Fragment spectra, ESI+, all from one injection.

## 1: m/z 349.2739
{"mz": [69.0702,71.0855,73.0284,80.9481,82.9449,95.0852,109.0649,121.1021,123.0805,179.1432,180.1469,293.2111,331.2638,349.2738], "y": [19,20,20,114,30,19,28,18,255,571,21,207,27,999], "assignment": ["","","","","","","C7H9O+","","C8H11O+","C12H19O+","","C18H29O3+ (C4H8 lost)","C22H35O2+ (H2O lost)","precursor"]}
-> Ion formula C22H37O3+; adduct and structure open. (p = 0.99). RT = 386 s

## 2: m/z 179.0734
{"mz": [55.0547,57.0340,63.0266,70.0343,87.0443,99.0442,101.8974,117.0546,119.0854,126.0664,137.9232,155.9335], "y": [290,210,37,41,59,77,44,999,42,201,86,213], "assignment": ["C4H7+","C3H5O+","C2H7S+","","C4H7O2+ (C3H8OS lost)","C5H7O2+ (C2H8OS lost)","","C5H9O3+ (C2H6S lost)","","","",""]}
-> Level 3: C7H14O3S | [M+H]+ | C[S+](C)CCC(O)CC(=O)[O-] or isomer. Class: Organic acids and derivatives / Hydroxy acids and derivatives. RT = 387 s

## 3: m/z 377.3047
{"mz": [55.0547,57.0707,67.0548,80.9480,81.0702,95.0855,123.0805,156.1392,161.7950,179.1429,321.2421,359.2953,364.2592,377.3056], "y": [27,23,24,29,28,29,247,27,23,367,130,29,25,999], "assignment": ["C4H7+","C4H9+","C5H7+","","C6H9+","C7H11+","C8H11O+","","","C12H19O+","C20H33O3+ (C4H8 lost)","C24H39O2+ (H2O lost)","","precursor"]}
-> Ion formula C24H41O3+; adduct and structure open. (p = 0.99). RT = 382 s

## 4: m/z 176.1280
{"mz": [60.0813,75.0442,85.0285,94.8997,116.9718,117.0547,118.9676,133.0753,135.0320,135.9266,153.9371,154.8450,171.9477,176.1286], "y": [269,15,255,43,13,254,14,11,11,103,255,10,21,999], "assignment": ["C3H10N+","C3H7O2+","C4H5O2+ (C4H13NO lost)","","","C5H9O3+ (C3H9N lost)","","","","","","","","precursor"]}
-> Ion formula C8H18NO3+; adduct and structure open. (p = 1.00). RT = 387 s

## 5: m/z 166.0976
{"mz": [80.9482,84.0445,102.9562,115.9643,116.9720,120.0808,124.0871,125.0712,125.0823,125.9723,126.0661,148.0867,149.0712,166.0978], "y": [57,435,82,64,30,97,825,73,108,77,30,106,133,999], "assignment": ["","C4H6NO+ (C4H6N2 lost)","","","","","C6H10N3+ (C2H2O lost)","C6H9N2O+ (C2H3N lost)","","","","C8H10N3+ (H2O lost)","C8H9N2O+ (NH3 lost)","precursor"]}
-> Ion formula C8H12N3O+; adduct and structure open. (p = 1.00). RT = 380 s

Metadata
Source given for the study: environmental samples
Mass spectrometer: Q Exactive
Study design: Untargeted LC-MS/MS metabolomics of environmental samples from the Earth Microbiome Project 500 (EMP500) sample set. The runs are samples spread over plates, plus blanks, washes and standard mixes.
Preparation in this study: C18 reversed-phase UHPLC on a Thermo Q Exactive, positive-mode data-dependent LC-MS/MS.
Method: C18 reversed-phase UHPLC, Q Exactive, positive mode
Dataset: EMP 500 Metabolomics
Keywords: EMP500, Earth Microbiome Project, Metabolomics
